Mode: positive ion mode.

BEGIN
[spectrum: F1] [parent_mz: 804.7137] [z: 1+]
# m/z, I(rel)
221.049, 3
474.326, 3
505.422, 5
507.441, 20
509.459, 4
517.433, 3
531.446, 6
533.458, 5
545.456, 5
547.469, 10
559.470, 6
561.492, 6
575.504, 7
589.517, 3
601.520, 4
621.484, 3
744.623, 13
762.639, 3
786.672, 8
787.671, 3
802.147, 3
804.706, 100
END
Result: Level 3: TG 47:3 | C50H90O6 | [M+NH4]+. Eluted at 9.8 min.
Peaks:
- m/z 507.441 C32H59O4+
- m/z 509.459 C32H61O4+
- m/z 533.458 C34H61O4+
- m/z 545.456 C35H61O4+
- m/z 559.470 C36H63O4+
- m/z 561.492 C36H65O4+
- m/z 575.504 C37H67O4+
- m/z 589.517 C38H69O4+
- m/z 601.520 C39H69O4+
- m/z 744.623 C47H84O6+•
- m/z 786.672 C50H90O6+•
- m/z 804.706 C50H94NO6+ precursor

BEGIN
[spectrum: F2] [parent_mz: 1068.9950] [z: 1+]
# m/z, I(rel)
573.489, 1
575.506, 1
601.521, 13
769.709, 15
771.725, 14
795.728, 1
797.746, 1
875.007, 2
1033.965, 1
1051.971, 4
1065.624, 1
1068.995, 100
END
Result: Likely formula C69H126O6 ([M+NH4]+, ion C69H130NO6+). Eluted at 11.9 min.
Peaks:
- m/z 601.521 C39H69O4+
- m/z 769.709 C51H93O4+
- m/z 771.725 C51H95O4+
- m/z 795.728 C53H95O4+
- m/z 1051.971 C69H127O6+ (loss of NH3)
- m/z 1068.995 C69H130NO6+ precursor

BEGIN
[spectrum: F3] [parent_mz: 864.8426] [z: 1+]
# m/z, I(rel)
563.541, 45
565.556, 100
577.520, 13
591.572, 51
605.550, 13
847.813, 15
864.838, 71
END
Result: Tentative composition C55H110NO5+. Eluted at 11.2 min.
Peaks:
- m/z 563.541 C37H71O3+
- m/z 565.556 C37H73O3+
- m/z 591.572 C39H75O3+
- m/z 847.813 C55H107O5+ (loss of NH3)
- m/z 864.838 C55H110NO5+ precursor

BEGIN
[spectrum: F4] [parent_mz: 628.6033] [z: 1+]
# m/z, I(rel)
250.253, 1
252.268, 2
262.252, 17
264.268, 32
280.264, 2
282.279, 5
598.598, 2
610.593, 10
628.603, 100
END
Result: Level 3: Cer 42:3;O2 | C42H79NO3 | [M+H-H2O]+. Eluted at 10.1 min.
Peaks:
- m/z 250.253 C17H32N+
- m/z 252.268 C17H34N+
- m/z 262.252 C18H32N+
- m/z 264.268 C18H34N+
- m/z 280.264 C18H34NO+
- m/z 282.279 C18H36NO+
- m/z 610.593 C42H76NO+ (loss of H2O)

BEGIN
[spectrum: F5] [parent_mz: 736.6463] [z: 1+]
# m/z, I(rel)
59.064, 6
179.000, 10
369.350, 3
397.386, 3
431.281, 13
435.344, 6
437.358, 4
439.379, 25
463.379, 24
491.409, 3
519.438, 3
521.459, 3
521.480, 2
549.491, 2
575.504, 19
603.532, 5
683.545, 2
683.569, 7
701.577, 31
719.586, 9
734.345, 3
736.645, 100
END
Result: [M+NH4]+ of TG 42:2, C45H82O6 (rule-based lipid annotation). Sum composition; the individual chains are not resolved. Eluted at 9.3 min.
Peaks:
- m/z 397.386 C29H49+
- m/z 439.379 C27H51O4+
- m/z 463.379 C29H51O4+
- m/z 491.409 C31H55O4+
- m/z 521.459 C33H61O4+
- m/z 549.491 C35H65O4+
- m/z 575.504 C37H67O4+
- m/z 736.645 C45H86NO6+ precursor

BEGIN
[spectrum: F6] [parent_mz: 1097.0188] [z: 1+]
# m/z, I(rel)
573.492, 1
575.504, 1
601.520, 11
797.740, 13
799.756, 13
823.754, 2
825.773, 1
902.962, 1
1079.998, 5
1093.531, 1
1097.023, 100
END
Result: Likely formula C71H130O6 ([M+NH4]+, ion C71H134NO6+). Class: Glycerolipids. Eluted at 12.3 min.
Peaks:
- m/z 797.740 C53H97O4+
- m/z 799.756 C53H99O4+
- m/z 823.754 C55H99O4+
- m/z 825.773 C55H101O4+
- m/z 902.962 C61H124NO2+
- m/z 1079.998 C71H131O6+ (loss of NH3)
- m/z 1097.023 C71H134NO6+ precursor

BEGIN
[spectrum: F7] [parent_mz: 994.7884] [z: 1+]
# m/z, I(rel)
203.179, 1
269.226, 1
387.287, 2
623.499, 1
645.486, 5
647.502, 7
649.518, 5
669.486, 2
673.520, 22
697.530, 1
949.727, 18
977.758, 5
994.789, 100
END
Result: Level 3: TG 62:13 | C65H100O6 | [M+NH4]+. Eluted at 9.9 min.
Peaks:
- m/z 203.179 C15H23+
- m/z 269.226 C20H29+
- m/z 645.486 C43H65O4+
- m/z 647.502 C43H67O4+
- m/z 649.518 C43H69O4+
- m/z 669.486 C45H65O4+
- m/z 673.520 C45H69O4+
- m/z 949.727 C63H97O6+ (loss of C2H7N)
- m/z 977.758 C65H101O6+ (loss of NH3)
- m/z 994.789 C65H104NO6+ precursor

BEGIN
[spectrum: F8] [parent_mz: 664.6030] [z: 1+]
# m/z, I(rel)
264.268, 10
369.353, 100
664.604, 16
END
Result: [M+NH4]+ of CE 18:3, C45H74O2 (rule-based lipid annotation). Eluted at 10.5 min.
Peaks:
- m/z 264.268 C18H34N+
- m/z 369.353 C27H45+
- m/z 664.604 C45H78NO2+ precursor

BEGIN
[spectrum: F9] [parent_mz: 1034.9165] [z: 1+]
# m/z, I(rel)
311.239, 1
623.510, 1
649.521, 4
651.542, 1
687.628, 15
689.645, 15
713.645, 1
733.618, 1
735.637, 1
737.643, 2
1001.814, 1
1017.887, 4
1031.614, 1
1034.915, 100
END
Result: Tentative composition C67H120NO6+. Eluted at 11.2 min.
Peaks:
- m/z 311.239 C22H31O+
- m/z 649.521 C43H69O4+
- m/z 687.628 C45H83O4+
- m/z 689.645 C45H85O4+
- m/z 713.645 C47H85O4+
- m/z 733.618 C49H81O4+
- m/z 737.643 C49H85O4+
- m/z 1017.887 C67H117O6+ (loss of NH3)
- m/z 1034.915 C67H120NO6+ precursor

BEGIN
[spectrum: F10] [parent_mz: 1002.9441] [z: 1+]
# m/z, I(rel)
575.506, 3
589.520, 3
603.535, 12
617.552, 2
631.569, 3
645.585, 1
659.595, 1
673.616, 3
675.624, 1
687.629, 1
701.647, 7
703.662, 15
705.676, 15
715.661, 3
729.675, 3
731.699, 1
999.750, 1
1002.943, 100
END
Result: Lipid: TG 61:2 (C64H120O6, [M+NH4]+). Eluted at 11.7 min.
Peaks:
- m/z 575.506 C37H67O4+
- m/z 589.520 C38H69O4+
- m/z 603.535 C39H71O4+
- m/z 617.552 C40H73O4+
- m/z 631.569 C41H75O4+
- m/z 645.585 C42H77O4+
- m/z 659.595 C43H79O4+
- m/z 673.616 C44H81O4+
- m/z 687.629 C45H83O4+
- m/z 701.647 C46H85O4+
- m/z 703.662 C46H87O4+
- m/z 705.676 C46H89O4+
- m/z 715.661 C47H87O4+
- m/z 729.675 C48H89O4+
- m/z 1002.943 C64H124NO6+ precursor

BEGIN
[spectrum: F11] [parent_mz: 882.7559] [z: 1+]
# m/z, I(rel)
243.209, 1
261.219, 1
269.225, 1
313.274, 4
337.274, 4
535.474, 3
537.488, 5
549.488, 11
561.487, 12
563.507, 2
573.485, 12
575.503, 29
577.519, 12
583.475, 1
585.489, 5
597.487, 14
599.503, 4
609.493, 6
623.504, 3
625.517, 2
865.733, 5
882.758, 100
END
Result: triacylglycerol; TG 53:6; C56H96O6; [M+NH4]+. Eluted at 10.1 min.
Peaks:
- m/z 313.274 C19H37O3+
- m/z 337.274 C21H37O3+
- m/z 535.474 C34H63O4+
- m/z 537.488 C34H65O4+
- m/z 549.488 C35H65O4+
- m/z 561.487 C36H65O4+
- m/z 575.503 C37H67O4+
- m/z 577.519 C37H69O4+
- m/z 583.475 C38H63O4+
- m/z 585.489 C38H65O4+
- m/z 597.487 C39H65O4+
- m/z 599.503 C39H67O4+
- m/z 623.504 C41H67O4+
- m/z 625.517 C41H69O4+
- m/z 865.733 C56H97O6+ (loss of NH3)
- m/z 882.758 C56H100NO6+ precursor

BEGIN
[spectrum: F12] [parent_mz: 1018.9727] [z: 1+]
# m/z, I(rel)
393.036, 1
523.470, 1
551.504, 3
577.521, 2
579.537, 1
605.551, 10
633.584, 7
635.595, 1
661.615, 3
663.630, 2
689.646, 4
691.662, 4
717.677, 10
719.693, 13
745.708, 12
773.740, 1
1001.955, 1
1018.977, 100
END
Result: triacylglycerol; TG 62:1; C65H124O6; [M+NH4]+. Only the total of carbons and double bonds is known. Eluted at 12.1 min.
Peaks:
- m/z 577.521 C37H69O4+
- m/z 579.537 C37H71O4+
- m/z 605.551 C39H73O4+
- m/z 633.584 C41H77O4+
- m/z 635.595 C41H79O4+
- m/z 661.615 C43H81O4+
- m/z 663.630 C43H83O4+
- m/z 689.646 C45H85O4+
- m/z 691.662 C45H87O4+
- m/z 717.677 C47H89O4+
- m/z 719.693 C47H91O4+
- m/z 745.708 C49H93O4+
- m/z 773.740 C51H97O4+
- m/z 1001.955 C65H125O6+ (loss of NH3)
- m/z 1018.977 C65H128NO6+ precursor

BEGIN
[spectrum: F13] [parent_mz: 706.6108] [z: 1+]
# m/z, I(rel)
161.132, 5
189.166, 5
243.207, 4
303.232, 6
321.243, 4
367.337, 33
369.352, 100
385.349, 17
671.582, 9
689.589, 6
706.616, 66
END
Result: [M+NH4]+ of CE 20:4;O, C47H76O3. Eluted at 9.7 min.
Peaks:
- m/z 161.132 C12H17+
- m/z 303.232 C20H31O2+
- m/z 321.243 C20H33O3+
- m/z 367.337 C27H43+
- m/z 369.352 C27H45+
- m/z 385.349 C27H45O+
- m/z 689.589 C47H77O3+ (loss of NH3)
- m/z 706.616 C47H80NO3+ precursor

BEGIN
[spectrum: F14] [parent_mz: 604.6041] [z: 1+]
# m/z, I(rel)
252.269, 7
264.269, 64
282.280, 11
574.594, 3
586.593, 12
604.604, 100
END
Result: Cer 18:1;O2/22:0, C40H79NO3, [M+H-H2O]+; ceramide by its class-specific fragments. Double-bond positions are not determined. Eluted at 10.3 min.
Peaks:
- m/z 252.269 C17H34N+
- m/z 264.269 C18H34N+
- m/z 282.280 C18H36NO+
- m/z 574.594 C39H76NO+ (loss of CH2O)
- m/z 586.593 C40H76NO+ (loss of H2O)
- m/z 604.604 C40H78NO2+ precursor

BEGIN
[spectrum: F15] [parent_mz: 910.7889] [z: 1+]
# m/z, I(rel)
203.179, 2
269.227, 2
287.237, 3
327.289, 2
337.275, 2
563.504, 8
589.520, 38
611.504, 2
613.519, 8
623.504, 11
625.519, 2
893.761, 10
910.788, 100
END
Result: Lipid: TG 55:6 (C58H100O6, [M+NH4]+). Eluted at 10.3 min.
Peaks:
- m/z 203.179 C15H23+
- m/z 269.227 C20H29+
- m/z 287.237 C20H31O+
- m/z 327.289 C20H39O3+
- m/z 337.275 C21H37O3+
- m/z 563.504 C36H67O4+
- m/z 589.520 C38H69O4+
- m/z 611.504 C40H67O4+
- m/z 613.519 C40H69O4+
- m/z 623.504 C41H67O4+
- m/z 625.519 C41H69O4+
- m/z 893.761 C58H101O6+ (loss of NH3)
- m/z 910.788 C58H104NO6+ precursor

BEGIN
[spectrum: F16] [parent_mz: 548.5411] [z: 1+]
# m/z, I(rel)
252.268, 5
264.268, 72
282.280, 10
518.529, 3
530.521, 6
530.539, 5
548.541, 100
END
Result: Head-group and chain ions give ceramide: Cer 18:1;O2/18:0, C36H71NO3, [M+H-H2O]+. Eluted at 9.8 min.
Peaks:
- m/z 252.268 C17H34N+
- m/z 264.268 C18H34N+
- m/z 282.280 C18H36NO+
- m/z 518.529 C35H68NO+ (loss of CH2O)
- m/z 548.541 C36H70NO2+ precursor

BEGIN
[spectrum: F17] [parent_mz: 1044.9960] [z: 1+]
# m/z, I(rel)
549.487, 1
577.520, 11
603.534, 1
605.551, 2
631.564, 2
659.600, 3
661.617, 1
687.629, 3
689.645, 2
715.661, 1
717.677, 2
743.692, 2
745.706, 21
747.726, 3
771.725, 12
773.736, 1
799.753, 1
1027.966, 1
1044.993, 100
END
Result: Tentative composition C67H130NO6+. Eluted at 12.1 min.
Peaks:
- m/z 577.520 C37H69O4+
- m/z 603.534 C39H71O4+
- m/z 605.551 C39H73O4+
- m/z 631.564 C41H75O4+
- m/z 659.600 C43H79O4+
- m/z 661.617 C43H81O4+
- m/z 687.629 C45H83O4+
- m/z 689.645 C45H85O4+
- m/z 715.661 C47H87O4+
- m/z 717.677 C47H89O4+
- m/z 743.692 C49H91O4+
- m/z 745.706 C49H93O4+
- m/z 747.726 C49H95O4+
- m/z 771.725 C51H95O4+
- m/z 773.736 C51H97O4+
- m/z 799.753 C53H99O4+
- m/z 1027.966 C67H127O6+ (loss of NH3)
- m/z 1044.993 C67H130NO6+ precursor

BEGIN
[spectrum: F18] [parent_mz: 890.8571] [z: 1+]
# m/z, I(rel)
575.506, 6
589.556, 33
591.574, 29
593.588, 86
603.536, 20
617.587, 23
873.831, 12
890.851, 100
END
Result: Tentative composition C57H112NO5+. Eluted at 11.2 min.
Peaks:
- m/z 589.556 C39H73O3+
- m/z 591.574 C39H75O3+
- m/z 593.588 C39H77O3+
- m/z 617.587 C41H77O3+
- m/z 873.831 C57H109O5+ (loss of NH3)
- m/z 890.851 C57H112NO5+ precursor

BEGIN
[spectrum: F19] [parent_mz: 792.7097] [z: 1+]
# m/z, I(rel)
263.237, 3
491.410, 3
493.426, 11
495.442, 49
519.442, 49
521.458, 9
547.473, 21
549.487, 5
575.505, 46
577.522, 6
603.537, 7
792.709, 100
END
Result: triacylglycerol; TG 46:2; C49H90O6; [M+NH4]+. Eluted at 9.9 min.
Peaks:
- m/z 263.237 C18H31O+
- m/z 491.410 C31H55O4+
- m/z 493.426 C31H57O4+
- m/z 495.442 C31H59O4+
- m/z 519.442 C33H59O4+
- m/z 521.458 C33H61O4+
- m/z 547.473 C35H63O4+
- m/z 549.487 C35H65O4+
- m/z 575.505 C37H67O4+
- m/z 577.522 C37H69O4+
- m/z 603.537 C39H71O4+
- m/z 792.709 C49H94NO6+ precursor

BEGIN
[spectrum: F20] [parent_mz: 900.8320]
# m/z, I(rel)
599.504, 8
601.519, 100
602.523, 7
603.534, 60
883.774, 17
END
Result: Unassigned. Eluted at 9.5 min.

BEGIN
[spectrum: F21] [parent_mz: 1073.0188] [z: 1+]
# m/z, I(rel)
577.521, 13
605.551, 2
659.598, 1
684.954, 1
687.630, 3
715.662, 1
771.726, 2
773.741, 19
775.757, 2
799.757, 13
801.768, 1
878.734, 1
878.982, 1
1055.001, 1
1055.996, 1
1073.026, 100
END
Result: Tentative composition C69H134NO6+. Eluted at 12.5 min.
Peaks:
- m/z 605.551 C39H73O4+
- m/z 659.598 C43H79O4+
- m/z 687.630 C45H83O4+
- m/z 715.662 C47H87O4+
- m/z 771.726 C51H95O4+
- m/z 773.741 C51H97O4+
- m/z 775.757 C51H99O4+
- m/z 799.757 C53H99O4+
- m/z 801.768 C53H101O4+
- m/z 1055.996 C69H131O6+ (loss of NH3)
- m/z 1073.026 C69H134NO6+ precursor

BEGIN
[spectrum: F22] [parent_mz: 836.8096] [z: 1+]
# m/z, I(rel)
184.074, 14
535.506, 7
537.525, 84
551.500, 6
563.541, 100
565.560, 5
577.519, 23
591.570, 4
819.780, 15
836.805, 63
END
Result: Tentative composition C53H106NO5+. Eluted at 10.9 min.
Peaks:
- m/z 184.074 C9H12O4+•
- m/z 537.525 C35H69O3+
- m/z 563.541 C37H71O3+
- m/z 591.570 C39H75O3+
- m/z 819.780 C53H103O5+ (loss of NH3)
- m/z 836.805 C53H106NO5+ precursor

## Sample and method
Study organism: Homo sapiens/Rattus norvegicus
Method: QTOF positive mode
Project: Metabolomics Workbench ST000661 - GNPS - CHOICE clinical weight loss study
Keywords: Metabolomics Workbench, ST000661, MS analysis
